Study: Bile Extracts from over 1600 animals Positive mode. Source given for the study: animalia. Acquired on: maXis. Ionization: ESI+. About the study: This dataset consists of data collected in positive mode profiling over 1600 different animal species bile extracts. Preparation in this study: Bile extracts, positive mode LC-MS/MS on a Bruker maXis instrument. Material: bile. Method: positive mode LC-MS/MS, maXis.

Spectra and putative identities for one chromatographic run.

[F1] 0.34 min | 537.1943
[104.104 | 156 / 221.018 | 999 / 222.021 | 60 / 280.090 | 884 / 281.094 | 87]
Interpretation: The ion is C16H40N2NaO12P2+. Class: Glycerophospholipids.

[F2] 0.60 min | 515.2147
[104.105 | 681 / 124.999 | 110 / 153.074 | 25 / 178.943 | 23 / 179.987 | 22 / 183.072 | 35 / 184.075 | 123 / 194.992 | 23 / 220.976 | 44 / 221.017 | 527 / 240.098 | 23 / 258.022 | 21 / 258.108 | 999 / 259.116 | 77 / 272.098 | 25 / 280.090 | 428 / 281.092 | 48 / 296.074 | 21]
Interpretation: The ion is C16H41N2O12P2+. Class: Glycerophospholipids.
Peak assignments: m/z 259.116 C12H19O6+; m/z 258.108 C8H21NO6P+; m/z 184.075 C12H10NO+; m/z 104.105 C5H14NO+

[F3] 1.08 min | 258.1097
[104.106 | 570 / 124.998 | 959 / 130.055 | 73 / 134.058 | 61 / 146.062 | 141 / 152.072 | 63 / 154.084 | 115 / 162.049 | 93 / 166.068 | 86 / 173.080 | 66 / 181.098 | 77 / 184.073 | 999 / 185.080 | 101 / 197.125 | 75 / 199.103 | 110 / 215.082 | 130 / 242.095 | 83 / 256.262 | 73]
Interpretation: The ion is C8H21NO6P+. Class: Glycerophospholipids.
Peak assignments: m/z 184.073 C5H15NO4P+ (loss of C3H6O2); m/z 181.098 C7H18O3P+ (loss of CH3NO3); m/z 154.084 C8H12NO2+ (loss of H9O4P); m/z 134.058 C8H8NO+ (loss of H13O5P); m/z 124.998 C2H6O4P+ (loss of C6H15NO2); m/z 104.106 C5H14NO+ (loss of C3H7O5P)

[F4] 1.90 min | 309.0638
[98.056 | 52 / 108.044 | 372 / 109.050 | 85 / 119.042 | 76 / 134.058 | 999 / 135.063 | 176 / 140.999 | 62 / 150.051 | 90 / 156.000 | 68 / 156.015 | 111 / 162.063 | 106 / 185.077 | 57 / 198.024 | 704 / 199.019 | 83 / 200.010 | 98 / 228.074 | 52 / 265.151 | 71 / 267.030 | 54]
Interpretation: Likely formula C12H12N4O4S ([M+H]+, ion C12H13N4O4S+).
Peak assignments: m/z 228.074 C12H10N3O2+ (loss of H3NO2S); m/z 150.051 C3H8N3O4+ (loss of C9H5NS); m/z 140.999 C6H5O2S+ (loss of C6H8N4O2); m/z 108.044 C6H6NO+
Candidates for C12H12N4O4S [M+H]+, with the chance of each: N-[4-[(6-oxo-1H-pyrimidin-4-yl)sulfamoyl]phenyl]acetamide, CC(=O)Nc1ccc(S(=O)(=O)Nc2cc(=O)[nH]cn2)cc1 (0.23); N-[4-[(5-hydroxypyrimidin-2-yl)sulfamoyl]phenyl]acetamide, CC(=O)Nc1ccc(S(=O)(=O)Nc2ncc(O)cn2)cc1 (0.19); N-[4-[(2-oxo-1H-pyrimidin-6-yl)sulfamoyl]phenyl]acetamide, CC(=O)Nc1ccc(S(=O)(=O)Nc2ccnc(=O)[nH]2)cc1 (0.18); none of these (0.40)

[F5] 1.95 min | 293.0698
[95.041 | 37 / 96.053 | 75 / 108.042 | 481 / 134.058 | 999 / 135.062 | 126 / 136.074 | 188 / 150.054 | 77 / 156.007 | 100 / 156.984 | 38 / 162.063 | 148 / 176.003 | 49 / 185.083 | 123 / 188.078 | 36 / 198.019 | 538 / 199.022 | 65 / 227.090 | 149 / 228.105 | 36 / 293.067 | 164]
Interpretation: C12H12N4O3S, [M+H]+: N4-Acetylsulfadiazine or an isomer (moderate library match). n1cccnc1NS(=O)(=O)c1ccc(NC(C)=O)cc1.
Peak assignments: m/z 293.067 precursor; m/z 227.090 C12H11N4O+ (loss of H2O2S); m/z 185.083 C10H9N4+ (loss of C2H4O3S); m/z 150.054 C8H8NO2+ (loss of C4H5N3OS)

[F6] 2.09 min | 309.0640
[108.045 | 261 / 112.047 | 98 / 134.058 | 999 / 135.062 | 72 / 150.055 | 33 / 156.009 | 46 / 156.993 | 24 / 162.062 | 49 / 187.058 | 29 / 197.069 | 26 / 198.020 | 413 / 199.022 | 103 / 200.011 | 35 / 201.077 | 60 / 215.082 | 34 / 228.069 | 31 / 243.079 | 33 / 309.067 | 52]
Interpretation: Likely formula C12H12N4O4S ([M+H]+, ion C12H13N4O4S+). Class: Benzene and substituted derivatives.
Peak assignments: m/z 309.067 precursor; m/z 201.077 C10H9N4O+ (loss of C2H4O3S); m/z 108.045 C6H6NO+
Candidates for C12H12N4O4S [M+H]+, with the chance of each: N-[4-[(6-oxo-1H-pyrimidin-4-yl)sulfamoyl]phenyl]acetamide, CC(=O)Nc1ccc(S(=O)(=O)Nc2cc(=O)[nH]cn2)cc1 (0.23); N-[4-[(5-hydroxypyrimidin-2-yl)sulfamoyl]phenyl]acetamide, CC(=O)Nc1ccc(S(=O)(=O)Nc2ncc(O)cn2)cc1 (0.19); N-[4-[(2-oxo-1H-pyrimidin-6-yl)sulfamoyl]phenyl]acetamide, CC(=O)Nc1ccc(S(=O)(=O)Nc2ccnc(=O)[nH]2)cc1 (0.18); none of these (0.40)

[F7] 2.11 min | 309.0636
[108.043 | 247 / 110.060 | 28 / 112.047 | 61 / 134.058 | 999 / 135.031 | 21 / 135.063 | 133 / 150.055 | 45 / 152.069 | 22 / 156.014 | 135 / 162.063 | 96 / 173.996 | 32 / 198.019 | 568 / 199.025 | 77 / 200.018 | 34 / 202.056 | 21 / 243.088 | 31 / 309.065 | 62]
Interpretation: Likely formula C12H12N4O4S ([M+H]+, ion C12H13N4O4S+). Class: Benzene and substituted derivatives.
Peak assignments: m/z 309.065 precursor; m/z 150.055 C8H8NO2+ (loss of C4H5N3O2S); m/z 108.043 C6H6NO+
Candidates for C12H12N4O4S [M+H]+, with the chance of each: N-[4-[(6-oxo-1H-pyrimidin-4-yl)sulfamoyl]phenyl]acetamide, CC(=O)Nc1ccc(S(=O)(=O)Nc2cc(=O)[nH]cn2)cc1 (0.23); N-[4-[(5-hydroxypyrimidin-2-yl)sulfamoyl]phenyl]acetamide, CC(=O)Nc1ccc(S(=O)(=O)Nc2ncc(O)cn2)cc1 (0.19); N-[4-[(2-oxo-1H-pyrimidin-6-yl)sulfamoyl]phenyl]acetamide, CC(=O)Nc1ccc(S(=O)(=O)Nc2ccnc(=O)[nH]2)cc1 (0.18); none of these (0.40)

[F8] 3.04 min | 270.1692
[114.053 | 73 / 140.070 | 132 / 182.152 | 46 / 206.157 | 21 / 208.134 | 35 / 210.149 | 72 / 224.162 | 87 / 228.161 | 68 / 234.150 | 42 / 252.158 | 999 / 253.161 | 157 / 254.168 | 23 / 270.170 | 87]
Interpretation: Likely formula C14H23NO4 ([M+H]+, ion C14H24NO4+).
Peak assignments: m/z 270.170 precursor; m/z 252.158 C14H22NO3+ (loss of H2O); m/z 234.150 C14H20NO2+ (loss of 2 H2O); m/z 224.162 C13H22NO2+ (loss of CH2O2); m/z 210.149 C12H20NO2+ (loss of C2H4O2); m/z 182.152 C11H20NO+ (loss of C3H4O3); m/z 140.070 C7H10NO2+ (loss of C7H14O2); m/z 114.053 C5H8NO2+ (loss of C9H16O2)
Candidates for C14H23NO4 [M+H]+, with the chance of each: O=C(O)CCCCCCCC(=O)C=CC=NCCO (0.28); CCCCCCCC(=O)C1=C(O)C(CCO)NC1=O (0.05); none of these (0.67)

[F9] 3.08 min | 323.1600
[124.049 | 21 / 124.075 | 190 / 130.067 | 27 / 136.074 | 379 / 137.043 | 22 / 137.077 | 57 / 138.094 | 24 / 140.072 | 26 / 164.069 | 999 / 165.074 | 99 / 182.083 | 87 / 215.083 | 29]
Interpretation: The ion is C16H23N2O5+.
Peak assignments: m/z 164.069 C9H10NO2+ (loss of C7H13NO3); m/z 136.074 C8H10NO+ (loss of C8H13NO4); m/z 124.075 C7H10NO+ (loss of C9H13NO4)

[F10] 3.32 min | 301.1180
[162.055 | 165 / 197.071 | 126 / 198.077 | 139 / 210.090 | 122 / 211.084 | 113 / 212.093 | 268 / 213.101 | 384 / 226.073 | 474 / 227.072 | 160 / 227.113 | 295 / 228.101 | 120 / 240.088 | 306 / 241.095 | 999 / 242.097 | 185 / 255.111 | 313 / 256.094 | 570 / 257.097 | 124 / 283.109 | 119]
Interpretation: The ion is C16H17N2O4+.
Peak assignments: m/z 256.094 C15H14NO3+ (loss of CH3NO); m/z 255.111 C15H15N2O2+ (loss of CH2O2); m/z 241.095 C14H13N2O2+ (loss of C2H4O2); m/z 228.101 C14H14NO2+ (loss of C2H3NO2); m/z 213.101 C13H13N2O+ (loss of C3H4O3); m/z 211.084 C13H11N2O+ (loss of C3H6O3); m/z 210.090 C14H12NO+ (loss of C2H5NO3); m/z 198.077 C9H12NO4+ (loss of C7H5N); m/z 197.071 C12H9N2O+ (loss of C4H8O3); m/z 162.055 C9H8NO2+ (loss of C7H9NO2)
Candidates for C16H16N2O4 [M+H]+, with the chance of each: C=CC1=C(C)C(=CC2=NC(=O)C(CCC(=O)O)=C2C)NC1=O (0.14); CCc1cc(=O)n(C)c2c1C(=O)C1=C(NC(O)C=C1C)C2=O (0.04); none of these (0.82)

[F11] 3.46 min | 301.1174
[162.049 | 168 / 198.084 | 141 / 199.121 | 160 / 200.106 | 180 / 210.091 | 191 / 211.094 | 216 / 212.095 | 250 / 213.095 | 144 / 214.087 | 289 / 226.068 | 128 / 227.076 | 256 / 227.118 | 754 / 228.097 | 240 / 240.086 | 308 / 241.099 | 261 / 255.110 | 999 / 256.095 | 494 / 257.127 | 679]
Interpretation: The ion is C16H17N2O4+.
Peak assignments: m/z 257.127 C15H17N2O2+ (loss of CO2); m/z 256.095 C15H14NO3+ (loss of CH3NO); m/z 255.110 C15H15N2O2+ (loss of CH2O2); m/z 227.118 C14H15N2O+ (loss of C2H2O3); m/z 214.087 C13H12NO2+ (loss of C3H5NO2); m/z 210.091 C14H12NO+ (loss of C2H5NO3); m/z 200.106 C13H14NO+ (loss of C3H3NO3); m/z 199.121 C13H15N2+ (loss of C3H2O4)

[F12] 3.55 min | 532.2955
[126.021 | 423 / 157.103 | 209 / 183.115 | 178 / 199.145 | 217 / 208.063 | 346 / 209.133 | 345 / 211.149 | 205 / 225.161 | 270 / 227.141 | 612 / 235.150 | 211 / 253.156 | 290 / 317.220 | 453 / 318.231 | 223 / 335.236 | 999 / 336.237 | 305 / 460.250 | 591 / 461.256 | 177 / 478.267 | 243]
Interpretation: Likely formula C26H45NO8S ([M+H]+, ion C26H46NO8S+).
Peak assignments: m/z 460.250 C26H38NO4S+ (loss of H8O4); m/z 253.156 C18H21O+; m/z 235.150 C15H23S+; m/z 227.141 C16H19O+; m/z 225.161 C17H21+; m/z 211.149 C13H23S+; m/z 209.133 C13H21S+; m/z 208.063 C7H14NO4S+; m/z 199.145 C15H19+; m/z 183.115 C14H15+; m/z 157.103 C9H17S+; m/z 126.021 C2H8NO3S+
Candidates for C26H45NO8S [M+H]+, with the chance of each: CC(CCC(=O)NCCS(=O)(=O)O)C1CCC2(O)C3C(O)CC4CC(O)CC(O)C4(C)C3CCC12C (0.04); CC(CCC(=O)NCCS(=O)(=O)O)C1CCC2C3C(O)C(O)C4CC(O)CCC4(C)C3CC(O)C12C (in silico) (0.03); CC(CCC(=O)NCCS(=O)(=O)O)C1CCC2C3C(O)CC4CC(O)CC(O)C4(C)C3CC(O)C12C (in silico) (0.03); none of these (0.90)

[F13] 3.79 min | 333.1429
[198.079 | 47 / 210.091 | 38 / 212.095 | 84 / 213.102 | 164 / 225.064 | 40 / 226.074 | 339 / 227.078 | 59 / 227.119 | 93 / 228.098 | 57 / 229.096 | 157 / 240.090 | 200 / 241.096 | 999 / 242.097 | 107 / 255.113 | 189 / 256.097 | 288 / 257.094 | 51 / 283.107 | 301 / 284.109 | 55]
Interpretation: Likely formula C17H20N2O5 ([M+H]+, ion C17H21N2O5+).
Peak assignments: m/z 283.107 C16H15N2O3+ (loss of CH6O2); m/z 256.097 C15H14NO3+ (loss of C2H7NO2); m/z 255.113 C15H15N2O2+ (loss of C2H6O3); m/z 241.096 C14H13N2O2+ (loss of C3H8O3); m/z 229.096 C13H13N2O2+ (loss of C4H8O3); m/z 227.119 C14H15N2O+ (loss of C3H6O4); m/z 213.102 C13H13N2O+ (loss of C4H8O4)

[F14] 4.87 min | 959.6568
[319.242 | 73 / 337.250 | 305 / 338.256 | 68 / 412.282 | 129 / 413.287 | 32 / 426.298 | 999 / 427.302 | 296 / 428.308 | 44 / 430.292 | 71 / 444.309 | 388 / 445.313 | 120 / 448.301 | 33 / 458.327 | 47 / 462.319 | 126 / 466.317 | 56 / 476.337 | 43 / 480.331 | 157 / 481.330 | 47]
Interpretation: The ion is C54H91N2O12+.
Peak assignments: m/z 481.330 C31H45O4+; m/z 480.331 C27H46NO6+; m/z 476.337 C28H46NO5+; m/z 462.319 C27H44NO5+; m/z 444.309 C27H42NO4+; m/z 430.292 C26H40NO4+; m/z 426.298 C27H40NO3+; m/z 412.282 C26H38NO3+; m/z 337.250 C24H33O+; m/z 319.242 C24H31+
Candidates for C27H45NO6 [2M+H]+, with the chance of each: Cholylsarcosine, CC(CCC(=O)N(C)CC(=O)O)C1CCC2C3C(O)CC4CC(O)CCC4(C)C3CC(O)C12C (0.13); COC1CC2CC(O)CCC2(C)C2CC(O)C3(C)C(C(C)CCC(=O)NCC(=O)O)CCC3C12 (0.13); COC1CCC2(C)C(C1)CC(O)C1C2CC(O)C2(C)C(C(C)CCC(=O)NCC(=O)O)CCC12 (0.10); COC(=O)CNC(=O)CCC(C)C1CCC2C3C(O)CC4CC(O)CCC4(C)C3CC(O)C12C (in silico) (0.09); Ala-CA, CC(NC(=O)CCC(C)C1CCC2C3C(O)CC4CC(O)CCC4(C)C3CC(O)C12C)C(=O)O (0.06); none of these (0.49)

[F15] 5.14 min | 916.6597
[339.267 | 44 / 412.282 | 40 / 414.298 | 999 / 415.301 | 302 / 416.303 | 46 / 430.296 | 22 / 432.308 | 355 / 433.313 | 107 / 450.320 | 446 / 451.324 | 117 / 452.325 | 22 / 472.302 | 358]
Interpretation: The ion is C52H90N3O10+. Another ion of the same compound would help confirm this.
Peak assignments: m/z 450.320 C26H44NO5+; m/z 414.298 C26H40NO3+; m/z 339.267 C24H35O+

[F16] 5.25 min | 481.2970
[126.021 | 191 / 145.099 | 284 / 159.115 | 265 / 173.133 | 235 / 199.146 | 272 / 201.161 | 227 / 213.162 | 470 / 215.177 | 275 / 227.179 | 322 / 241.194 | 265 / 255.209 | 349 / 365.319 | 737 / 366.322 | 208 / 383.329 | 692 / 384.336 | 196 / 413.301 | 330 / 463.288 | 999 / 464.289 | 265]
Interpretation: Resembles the [M+H-2H2O]+ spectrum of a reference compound (CC(CCCC(C)(O)COS(=O)(=O)O)C1CCC2C3C(O)CC4CC(O)CCC4(C)C3CC(O)C12C, m/z 497.2931); the precursor differs by -O. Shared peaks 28, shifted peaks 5. Ion formula C27H45O5S+. The link is tentative.
Peak assignments: m/z 463.288 C27H43O4S+ (loss of H2O); m/z 383.329 C27H43O+ (loss of H2O4S); m/z 365.319 C24H45S+ (loss of C3O5); m/z 255.209 C19H27+; m/z 241.194 C18H25+; m/z 227.179 C17H23+; m/z 215.177 C16H23+; m/z 213.162 C16H21+; m/z 201.161 C15H21+; m/z 199.146 C15H19+; m/z 173.133 C13H17+; m/z 159.115 C12H15+

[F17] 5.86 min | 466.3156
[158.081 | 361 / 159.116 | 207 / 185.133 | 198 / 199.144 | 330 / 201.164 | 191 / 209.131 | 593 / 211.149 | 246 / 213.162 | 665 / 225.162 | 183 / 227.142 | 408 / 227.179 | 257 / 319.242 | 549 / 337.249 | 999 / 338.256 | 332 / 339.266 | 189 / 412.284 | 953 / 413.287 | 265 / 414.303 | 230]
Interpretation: Formula C26H43NO6, ion [M+H]+. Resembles glycocholic acid (CC(CCC(=O)NCC(=O)O)C1CCC2C3C(O)CC4CC(O)CCC4(C)C3CC(O)C12C) but not peak for peak; possibly an isomer.
Peak assignments: m/z 412.284 C26H38NO3+ (loss of 3 H2O); m/z 337.249 C24H33O+ (loss of C2H11NO5); m/z 319.242 C24H31+ (loss of C2H13NO6); m/z 227.179 C17H23+; m/z 227.142 C16H19O+; m/z 225.162 C17H21+; m/z 213.162 C16H21+; m/z 209.131 C16H17+; m/z 201.164 C15H21+; m/z 159.116 C12H15+; m/z 158.081 C7H12NO3+

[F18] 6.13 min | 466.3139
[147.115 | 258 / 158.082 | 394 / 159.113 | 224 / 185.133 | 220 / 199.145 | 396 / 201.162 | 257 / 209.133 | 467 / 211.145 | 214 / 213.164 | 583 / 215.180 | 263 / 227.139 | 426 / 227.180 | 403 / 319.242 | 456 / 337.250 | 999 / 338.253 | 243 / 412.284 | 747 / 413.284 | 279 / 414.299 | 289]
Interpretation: [M+H]+ of C26H43NO6. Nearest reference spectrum glycocholic acid, CC(CCC(=O)NCC(=O)O)C1CCC2C3C(O)CC4CC(O)CCC4(C)C3CC(O)C12C; the fit is partial, so an isomer is as likely. Ambiguous: glycohyocholic acid (CC(CCC(=O)NCC(=O)O)C1CCC2C3C(O)C(O)C4CC(O)CCC4(C)C3CCC12C) fits too.
Peak assignments: m/z 412.284 C26H38NO3+ (loss of 3 H2O); m/z 337.250 C24H33O+ (loss of C2H11NO5); m/z 319.242 C24H31+ (loss of C2H13NO6); m/z 215.180 C16H23+; m/z 213.164 C16H21+; m/z 211.145 C16H19+; m/z 209.133 C16H17+; m/z 201.162 C15H21+; m/z 185.133 C14H17+; m/z 147.115 C11H15+

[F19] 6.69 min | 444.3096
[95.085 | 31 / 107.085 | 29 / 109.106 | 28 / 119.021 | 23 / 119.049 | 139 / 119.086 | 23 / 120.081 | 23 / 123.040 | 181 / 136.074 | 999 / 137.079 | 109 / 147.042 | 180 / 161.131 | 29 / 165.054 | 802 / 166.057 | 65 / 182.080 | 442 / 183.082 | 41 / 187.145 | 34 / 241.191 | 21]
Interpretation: Lipid FA 18:2 amide of tyrosine (C27H41NO4, [M+H]+), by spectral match. The chain is known only by its carbons and double bonds.
Peak assignments: m/z 182.080 C9H12NO3+; m/z 165.054 C9H9O3+; m/z 147.042 C9H7O2+; m/z 136.074 C8H10NO+; m/z 119.086 C9H11+; m/z 119.049 C8H7O+; m/z 107.085 C8H11+; m/z 95.085 C7H11+

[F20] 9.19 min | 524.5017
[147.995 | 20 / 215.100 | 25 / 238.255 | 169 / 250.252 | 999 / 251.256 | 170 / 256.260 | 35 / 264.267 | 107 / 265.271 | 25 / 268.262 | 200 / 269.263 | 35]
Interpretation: Likely formula C33H65NO3 ([M+H]+, ion C33H66NO3+). Class: Sphingolipids.
Peak assignments: m/z 268.262 C17H34NO+; m/z 264.267 C18H34N+; m/z 250.252 C17H32N+

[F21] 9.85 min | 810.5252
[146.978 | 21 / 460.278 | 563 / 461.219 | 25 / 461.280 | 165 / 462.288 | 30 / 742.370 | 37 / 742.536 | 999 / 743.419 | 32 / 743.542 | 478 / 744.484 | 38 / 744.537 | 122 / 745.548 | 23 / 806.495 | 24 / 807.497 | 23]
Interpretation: No confident match or formula.

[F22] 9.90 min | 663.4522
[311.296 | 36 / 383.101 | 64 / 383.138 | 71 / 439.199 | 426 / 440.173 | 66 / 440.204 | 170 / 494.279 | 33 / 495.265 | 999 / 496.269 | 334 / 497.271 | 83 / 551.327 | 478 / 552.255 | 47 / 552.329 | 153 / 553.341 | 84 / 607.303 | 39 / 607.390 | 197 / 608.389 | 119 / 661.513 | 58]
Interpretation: [M+H]+, C42H63O4P, CC(C)(C)c1ccc(OP(=O)(Oc2ccc(C(C)(C)C)cc2C(C)(C)C)Oc2ccc(C(C)(C)C)cc2C(C)(C)C)c(C(C)(C)C)c1, Tris(2,4-di-tert-butylphenyl)phosphate [level 2] Regioisomers cannot be ruled out by MS2.
Peak assignments: m/z 607.390 C38H56O4P+ (loss of C4H8); m/z 553.341 C34H50O4P+ (loss of C8H14); m/z 551.327 C34H48O4P+ (loss of C8H16); m/z 495.265 C30H40O4P+ (loss of C12H24); m/z 439.199 C26H32O4P+; m/z 383.138 C22H24O4P+
